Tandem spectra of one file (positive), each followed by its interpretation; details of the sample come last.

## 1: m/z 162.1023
121.0756=0.04 <C7H9N2+ (loss of C2H3N)> / 122.0713=0.05 <C6H8N3+ (loss of C3H4)> / 122.0836=0.21 <C7H10N2+•> / 158.0044=0.03 / 162.1023=1.00 <C9H12N3+ (precursor)>
ID: Likely formula C9H11N3 ([M+H]+, ion C9H12N3+). Confidence 0.92. It comes off at 13.7 min.

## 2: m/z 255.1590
57.0703=0.11 <C4H9+> / 95.0855=0.07 <C7H11+> / 100.0755=0.07 / 109.1011=0.22 <C8H13+> / 111.0804=0.02 / 125.0961=0.03 / 135.0804=0.06 <C9H11O+> / 137.0959=0.11 <C9H13O+> / 139.0753=0.14 <C8H11O2+> / 149.1324=0.15 <C11H17+> / 151.1118=0.02 / 151.1484=0.11 <C11H19+> / 167.1432=0.09 <C11H19O+ (loss of C3H4O3)> / 191.1422=0.03 / 193.1590=0.03 / 195.1380=1.00 <C12H19O2+ (loss of C2H4O2)> / 196.1414=0.08 / 255.1581=0.03 <C14H23O4+ (precursor)>
ID: Likely formula C14H22O4 ([M+H]+, ion C14H23O4+). Confidence 0.90. It comes off at 10.3 min.

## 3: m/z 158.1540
57.0703=0.12 <C4H9+> / 102.0913=0.43 <C5H12NO+ (loss of C4H8)> / 103.0947=0.01 / 116.1070=0.01 / 117.9595=0.01 / 158.1540=1.00 <C9H20NO+ (precursor)>
ID: Likely formula C9H19NO ([M+H]+, ion C9H20NO+). Confidence 0.98. It comes off at 2.3 min.

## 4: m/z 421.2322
103.9779=0.01 / 141.0882=0.03 <C6H14NaO2+> / 146.9816=0.58 <C2H5NaO4P+> / 203.0441=0.07 <C6H13NaO4P+> / 221.0547=0.15 <C6H15NaO5P+> / 271.8912=0.02 / 272.3219=0.02 / 321.1435=0.40 <C12H27NaO6P+> / 322.1448=0.02 / 362.7948=0.02 / 421.2320=1.00 <C18H39NaO7P+ (precursor)>
ID: Likely formula C18H39O7P ([M+Na]+, ion C18H39NaO7P+). Class: Organic phosphoric acids and derivatives. Confidence 1.00. It comes off at 10.6 min.

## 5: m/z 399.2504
55.0547=0.36 <C4H7+> / 57.0703=1.00 <C4H9+> / 59.0496=0.10 <C3H7O+> / 83.0856=0.38 <C6H11+> / 98.9841=0.20 <H4O4P+> / 101.0960=0.46 <C6H13O+> / 124.9995=0.04 / 143.0104=0.18 <C2H8O5P+> / 199.0728=0.85 <C6H16O5P+> / 299.1613=0.27 <C12H28O6P+>
ID: Tri(butoxyethyl)phosphate, CCCCOCCOP(=O)(OCCOCCCC)OCCOCCCC or a close isomer (C18H39O7P, [M+H]+). Confidence 0.96. It comes off at 10.6 min.
Chance of each structure for C18H39O7P [M+H]+: Tri(butoxyethyl)phosphate, CCCCOCCOP(=O)(OCCOCCCC)OCCOCCCC, p=48%; other, p=52%

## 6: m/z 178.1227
58.0657=0.26 <C3H8N+> / 59.0736=0.03 / 60.9794=0.03 / 86.0569=0.03 / 91.0542=0.21 <C7H7+ (loss of C4H9NO)> / 119.0490=0.58 <C8H7O+ (loss of C3H9N)> / 178.1223=1.00 <C11H16NO+ (precursor)>
ID: Ion formula C11H16NO+; adduct and structure open. Class: Benzene and substituted derivatives. Confidence 1.00. It comes off at 1.8 min.
Chance of each structure for C11H16NO [M]+: (3-formylphenyl)methyl-trimethylazanium, C[N+](C)(C)Cc1cccc(C=O)c1, p=18%; (2-formylphenyl)methyl-trimethylazanium, C[N+](C)(C)Cc1ccccc1C=O, p=18%; trimethyl(phenacyl)azanium, C[N+](C)(C)CC(=O)c1ccccc1, p=16%; (4-formylphenyl)methyl-trimethylazanium, C[N+](C)(C)Cc1ccc(C=O)cc1, p=4%; other, p=44%

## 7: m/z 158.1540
57.0703=0.11 <C4H9+> / 102.0913=0.45 <C5H12NO+ (loss of C4H8)> / 103.0946=0.01 / 116.1070=0.01 / 117.9595=0.02 / 158.1539=1.00 <C9H20NO+ (precursor)>
ID: Likely formula C9H19NO ([M+H]+, ion C9H20NO+). Confidence 0.98. It comes off at 10.3 min.

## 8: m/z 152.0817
83.0604=0.38 <C4H7N2+ (loss of C3H3NO)> / 109.0758=0.10 <C6H9N2+ (loss of HNCO)> / 110.0713=1.00 <C5H8N3+ (loss of C2H2O)> / 111.0551=0.11 <C5H7N2O+ (loss of C2H3N)> / 112.0629=0.08 / 124.0872=0.43 <C6H10N3+ (loss of CO)> / 135.0551=0.22 <C7H7N2O+ (loss of NH3)> / 152.0813=0.96 <C7H10N3O+ (precursor)>
ID: Ion formula C7H10N3O+; adduct and structure open. Confidence 1.00. It comes off at 5.7 min.

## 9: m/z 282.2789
51.9896=0.05 / 55.0546=0.06 <C4H7+> / 56.9623=0.05 / 60.0451=0.05 <C2H6NO+> / 69.0703=0.13 <C5H9+> / 71.0494=0.06 <C4H7O+> / 83.0857=0.23 <C6H11+> / 92.9866=0.06 / 95.0857=0.11 <C7H11+> / 97.1006=0.09 <C7H13+> / 121.1016=0.07 <C9H13+> / 147.9029=0.06 / 282.2785=1.00 <C18H36NO+ (precursor)>
ID: Ion formula C18H36NO+; adduct and structure open. Confidence 0.99. It comes off at 2.5 min.

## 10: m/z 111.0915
56.0499=0.01 / 59.0608=0.01 <C2H7N2+ (loss of C4H4)> / 68.0498=0.01 / 69.0450=0.03 <C3H5N2+ (loss of C3H6)> / 70.0290=0.03 / 70.0401=0.01 / 70.0654=0.20 <C4H8N+ (loss of C2H3N)> / 71.0606=0.01 / 83.0604=0.06 <C4H7N2+ (loss of C2H4)> / 84.0444=0.01 / 93.0447=0.01 / 94.0650=0.01 <C6H8N+ (loss of NH3)> / 95.0603=0.01 / 96.0682=0.01 / 111.0916=1.00 <C6H11N2+ (precursor)>
ID: Ion formula C6H11N2+; adduct and structure open. Confidence 1.00. It comes off at 5.8 min.

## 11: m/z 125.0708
56.0500=0.01 / 83.0604=0.05 <C4H7N2+ (loss of C2H2O)> / 84.0444=0.39 <C4H6NO+ (loss of C2H3N)> / 84.0555=0.07 / 85.0475=0.01 / 97.0758=0.01 / 107.0603=0.03 <C6H7N2+ (loss of H2O)> / 116.9720=0.01 / 125.0710=1.00 <C6H9N2O+ (precursor)>
ID: Ion formula C6H9N2O+; adduct and structure open. Confidence 1.00. It comes off at 5.8 min.

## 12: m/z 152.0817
69.0449=0.07 <C3H5N2+ (loss of C4H5NO)> / 71.9071=0.05 / 83.0603=0.26 <C4H7N2+ (loss of C3H3NO)> / 88.0043=0.11 / 109.0758=0.06 <C6H9N2+ (loss of HNCO)> / 110.0712=1.00 <C5H8N3+ (loss of C2H2O)> / 111.0549=0.12 <C5H7N2O+ (loss of C2H3N)> / 124.0869=0.43 <C6H10N3+ (loss of CO)> / 125.0817=0.07 / 135.0551=0.12 <C7H7N2O+ (loss of NH3)> / 152.0817=0.90 <C7H10N3O+ (precursor)>
ID: Ion formula C7H10N3O+; adduct and structure open. Confidence 1.00. It comes off at 13.7 min.

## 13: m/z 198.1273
60.0448=0.03 / 62.9294=0.02 / 83.0855=0.05 <C6H11+> / 91.0542=1.00 <C7H7+> / 92.0576=0.03 / 106.0652=0.05 <C7H8N+ (loss of C7H8)> / 109.0762=0.03 / 130.9660=0.05 / 148.9770=0.97 / 156.1746=0.08 / 181.1011=0.05 <C14H13+ (loss of NH3)> / 198.1274=0.10 <C14H16N+ (precursor)>
ID: Ion formula C14H16N+; adduct and structure open. Confidence 1.00. It comes off at 5.8 min.

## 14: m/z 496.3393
60.0811=0.09 <C3H10N+> / 64.9718=0.07 / 86.0966=0.12 <C5H12N+> / 104.1069=0.89 <C5H14NO+> / 184.0730=1.00 <C5H15NO4P+>
ID: Lipid: LPC 16:0 (C24H50NO7P, [M+H]+). Branching and the place of the chain on the backbone are not determined. It comes off at 10.5 min.

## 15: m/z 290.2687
56.0500=0.08 <C3H6N+> / 57.0704=0.04 <C4H9+> / 58.0655=0.08 <C3H8N+> / 71.0858=0.02 <C5H11+> / 74.0601=0.13 <C3H8NO+> / 88.0757=0.15 <C4H10NO+> / 107.1346=0.02 / 118.0861=0.03 <C5H12NO2+> / 119.9858=0.01 / 122.0812=0.08 <C4H12NO3+> / 201.8653=0.02 / 242.2479=0.52 <C15H32NO+ (loss of CH4O2)> / 243.2516=0.03 / 290.2686=1.00 <C16H36NO3+ (precursor)>
ID: Ion formula C16H36NO3+; adduct and structure open. Confidence 0.99. It comes off at 2.3 min.

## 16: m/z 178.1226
58.0656=0.17 <C3H8N+> / 91.0542=0.07 <C7H7+ (loss of C4H9NO)> / 102.0557=0.03 / 119.0489=0.41 <C8H7O+ (loss of C3H9N)> / 178.1226=1.00 <C11H16NO+ (precursor)>
ID: Ion formula C11H16NO+; adduct and structure open. Confidence 1.00. It comes off at 9.8 min.
Chance of each structure for C11H16NO [M]+: (3-formylphenyl)methyl-trimethylazanium, C[N+](C)(C)Cc1cccc(C=O)c1, p=18%; (2-formylphenyl)methyl-trimethylazanium, C[N+](C)(C)Cc1ccccc1C=O, p=18%; trimethyl(phenacyl)azanium, C[N+](C)(C)CC(=O)c1ccccc1, p=16%; (4-formylphenyl)methyl-trimethylazanium, C[N+](C)(C)Cc1ccc(C=O)cc1, p=4%; other, p=44%

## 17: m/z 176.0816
52.9155=0.03 / 97.9573=0.04 / 113.9698=0.04 / 134.0708=0.16 <C7H8N3+ (loss of C2H2O)> / 135.0547=0.05 <C7H7N2O+ (loss of C2H3N)> / 148.0874=0.05 <C8H10N3+ (loss of CO)> / 176.0815=1.00 <C9H10N3O+ (precursor)>
ID: Ion formula C9H10N3O+; adduct and structure open. Confidence 0.92. It comes off at 5.7 min.

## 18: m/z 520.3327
54.0164=0.05 / 89.0596=1.00 <C4H9O2+ (piece *CCOCCO)> / 133.0859=0.67 <C6H13O3+ (piece *CCOCCOCCO)> / 177.1121=0.10 <C8H17O4+ (piece *CCOCCOCCOCCO)> / 177.9135=0.06 / 288.1720=0.06
ID: Best structure, with high confidence: undecaethylene glycol, OCCOCCOCCOCCOCCOCCOCCOCCOCCOCCOCCO (C22H46O12, [M+NH4]+). Confidence 0.94. It comes off at 2.0 min.
Chance of each structure for C22H46O12 [M+NH4]+: undecaethylene glycol, OCCOCCOCCOCCOCCOCCOCCOCCOCCOCCOCCO, p=94%; other, p=6%

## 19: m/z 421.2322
141.0885=0.03 <C6H14NaO2+> / 146.9817=0.45 <C2H5NaO4P+> / 203.0442=0.08 <C6H13NaO4P+> / 221.0553=0.17 <C6H15NaO5P+> / 321.1433=0.33 <C12H27NaO6P+> / 322.1453=0.01 / 421.2325=1.00 <C18H39NaO7P+ (precursor)>
ID: Likely formula C18H39O7P ([M+Na]+, ion C18H39NaO7P+). Confidence 1.00. It comes off at 2.6 min.

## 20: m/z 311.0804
68.0497=0.04 / 92.0495=0.02 / 108.0442=0.37 <C6H6NO+> / 154.0616=0.03 / 156.0112=0.69 <C6H6NO2S+ (piece *S(=O)(=O)c1ccc(N)cc1)> / 156.0768=0.77 <C6H10N3O2+ (piece *Nc1cc(OC)nc(OC)n1)> / 173.0589=0.03 / 195.7800=0.02 / 218.0230=0.11 <C6H8N3O4S+ (piece *S(=O)(=O)Nc1cc(OC)nc(OC)n1)> / 228.8894=0.02 / 230.0791=0.04 / 236.0338=0.03 / 245.1033=0.16 <C12H13N4O2+ (loss of H2O2S)> / 311.0802=1.00 <C12H15N4O4S+ (precursor)>
ID: Level 2: Sulfadimethoxine | C12H14N4O4S | [M+H]+ | COc1cc(NS(=O)(=O)c2ccc(N)cc2)nc(OC)n1. It comes off at 2.2 min.

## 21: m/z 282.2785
55.0547=0.05 <C4H7+> / 57.0703=0.15 <C4H9+> / 58.0655=0.04 <C3H8N+> / 60.0448=0.21 <C2H6NO+> / 69.0701=0.27 <C5H9+> / 71.0858=0.13 <C5H11+> / 83.0855=0.26 <C6H11+> / 85.1009=0.04 <C6H13+> / 97.1012=0.14 <C7H13+> / 111.1168=0.04 <C8H15+> / 140.9671=0.03 / 163.1897=0.03 / 208.8855=0.03 / 236.2589=0.03 / 240.2684=0.43 <C16H34N+ (loss of C2H2O)> / 241.2730=0.04 / 272.0646=0.03 / 282.2784=1.00 <C18H36NO+ (precursor)>
ID: Ion formula C18H36NO+; adduct and structure open. Confidence 1.00. It comes off at 5.9 min.

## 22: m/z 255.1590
57.0703=0.15 <C4H9+> / 83.0856=0.03 / 86.0605=0.03 / 95.0856=0.09 <C7H11+> / 100.0756=0.13 / 109.1012=0.27 <C8H13+> / 125.0961=0.04 / 135.0799=0.03 / 137.0959=0.09 <C9H13O+> / 139.0752=0.14 <C8H11O2+> / 149.1328=0.14 <C11H17+> / 151.1484=0.16 <C11H19+> / 167.1429=0.09 <C11H19O+ (loss of C3H4O3)> / 191.1428=0.03 / 195.1379=1.00 <C12H19O2+ (loss of C2H4O2)> / 196.1410=0.05 / 237.1488=0.04 / 255.1582=0.04 <C14H23O4+ (precursor)>
ID: Ion formula C14H23O4+; adduct and structure open. Confidence 0.99. It comes off at 2.3 min.

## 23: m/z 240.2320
55.0546=0.09 <C4H7+> / 57.0703=0.03 <C4H9+> / 60.0447=0.22 <C2H6NO+> / 69.0701=0.33 <C5H9+> / 71.0858=0.09 <C5H11+> / 83.0857=0.25 <C6H11+> / 85.1011=0.07 <C6H13+> / 86.0964=0.02 <C5H12N+> / 97.1012=0.22 <C7H13+> / 111.1166=0.15 <C8H15+> / 124.1363=0.02 / 125.1321=0.06 <C9H17+> / 181.1953=0.03 <C13H25+ (loss of C2H5NO)> / 182.9123=0.02 / 198.0101=0.02 / 198.2215=0.45 <C13H28N+ (loss of C2H2O)> / 199.2251=0.02 / 240.2320=1.00 <C15H30NO+ (precursor)>
ID: Ion formula C15H30NO+; adduct and structure open. Confidence 1.00. It comes off at 5.9 min.

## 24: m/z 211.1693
57.0704=0.54 <C4H9+> / 59.0496=0.22 <C3H7O+> / 69.0704=0.06 <C5H9+> / 71.0855=0.08 <C5H11+> / 85.0285=0.42 <C4H5O2+> / 97.0649=1.00 <C6H9O+> / 97.1009=0.08 <C7H13+> / 99.0440=0.35 <C5H7O2+> / 115.1118=0.09 <C7H15O+ (loss of C6H8O)> / 123.8774=0.06 / 128.9508=0.14 / 137.0958=0.12 <C9H13O+ (loss of C4H10O)> / 141.0909=0.11 <C8H13O2+ (loss of C5H10)> / 146.9607=0.10 / 147.9450=0.11 / 155.1066=0.58 <C9H15O2+ (loss of C4H8)> / 193.1591=0.15 <C13H21O+ (loss of H2O)> / 211.1694=0.56 <C13H23O2+ (precursor)>
ID: Ion formula C13H23O2+; adduct and structure open. Confidence 1.00. It comes off at 2.5 min.

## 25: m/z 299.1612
55.0547=0.46 <C4H7+> / 57.0704=1.00 <C4H9+ (piece *CCCC)> / 59.0496=0.05 <C3H7O+> / 73.9166=0.03 / 83.0857=0.36 <C6H11+> / 98.9841=0.21 <H4O4P+> / 101.0960=0.65 <C6H13O+ (piece *CCOCCCC)> / 124.9998=0.06 / 143.0102=0.19 <C2H8O5P+> / 192.0570=0.03 / 198.0936=0.03 / 199.0728=0.99 <C6H16O5P+ (piece *OP(=O)(O)OCCOCCCC)> / 268.2627=0.17 / 282.2793=0.04 / 299.1591=0.24 <C12H28O6P+ (precursor)>
ID: Neutral formula C12H27O6P ([M+H]+); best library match Bis(2-butoxyethyl) hydrogen phosphate, SMILES CCCCOCCOP(=O)(O)OCCOCCCC. It comes off at 10.6 min.

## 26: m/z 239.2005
55.0548=0.10 <C4H7+> / 69.0701=0.31 <C5H9+> / 71.0858=0.11 <C5H11+> / 73.0651=0.16 <C4H9O+> / 81.0698=0.09 <C6H9+> / 83.0857=0.12 <C6H11+> / 85.0285=0.36 <C4H5O2+> / 85.1013=0.10 <C6H13+> / 97.0647=0.25 <C6H9O+> / 99.0442=1.00 <C5H7O2+> / 101.0961=0.32 <C6H13O+> / 127.0755=0.33 <C7H11O2+> / 139.1114=0.36 <C9H15O+> / 155.1062=0.12 <C9H15O2+ (loss of C6H12)> / 167.1432=0.27 <C11H19O+ (loss of C4H8O)> / 212.9981=0.09 / 221.1911=0.29 / 239.2003=0.89 <C15H27O2+ (precursor)>
ID: Ion formula C15H27O2+; adduct and structure open. Confidence 1.00. It comes off at 2.6 min.

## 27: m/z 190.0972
59.9665=0.02 / 67.9872=0.03 / 80.9185=0.03 / 107.0602=0.19 <C6H7N2+ (loss of C4H5NO)> / 108.0445=0.04 <C6H6NO+ (loss of C4H6N2)> / 108.0559=0.05 <C5H6N3+ (loss of C5H6O)> / 148.0869=0.36 <C8H10N3+ (loss of C2H2O)> / 149.0705=0.11 <C8H9N2O+ (loss of C2H3N)> / 149.0825=0.14 <C9H11NO+•> / 172.0869=0.15 <C10H10N3+ (loss of H2O)> / 173.0822=0.04 / 173.1062=0.04 / 190.0959=1.00 <C10H12N3O+ (precursor)>
ID: Ion formula C10H12N3O+; adduct and structure open. Confidence 1.00. It comes off at 5.7 min.

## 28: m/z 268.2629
55.0546=0.10 <C4H7+> / 57.0703=0.15 <C4H9+> / 60.0448=0.23 <C2H6NO+> / 69.0702=0.22 <C5H9+> / 71.0858=0.10 <C5H11+> / 83.0856=0.30 <C6H11+> / 85.1011=0.02 <C6H13+> / 97.1010=0.18 <C7H13+> / 111.1166=0.05 <C8H15+> / 226.2531=0.31 <C15H32N+ (loss of C2H2O)> / 268.2631=1.00 <C17H34NO+ (precursor)>
ID: Ion formula C17H34NO+; adduct and structure open. May be an in-source fragment. Confidence 1.00. It comes off at 5.9 min.

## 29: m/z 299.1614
55.0547=0.50 <C4H7+> / 57.0704=1.00 <C4H9+ (piece *CCCC)> / 59.0495=0.06 <C3H7O+> / 79.0985=0.03 / 83.0857=0.50 <C6H11+> / 98.9842=0.17 <H4O4P+> / 101.0961=0.59 <C6H13O+ (piece *CCOCCCC)> / 137.0220=0.04 / 143.0103=0.19 <C2H8O5P+> / 199.0729=0.69 <C6H16O5P+ (piece *OP(=O)(O)OCCOCCCC)> / 200.0741=0.03 / 237.1251=0.04 / 268.2641=0.21 / 282.2783=0.16 / 299.1610=0.20 <C12H28O6P+ (precursor)>
ID: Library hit: Bis(2-butoxyethyl) hydrogen phosphate; C12H27O6P; [M+H]+; CCCCOCCOP(=O)(O)OCCOCCCC. It comes off at 2.6 min.

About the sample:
Instrument: Q Exactive
Method: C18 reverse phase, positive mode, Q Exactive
Run type: blank
Title: ONR Primary - Stool
Repository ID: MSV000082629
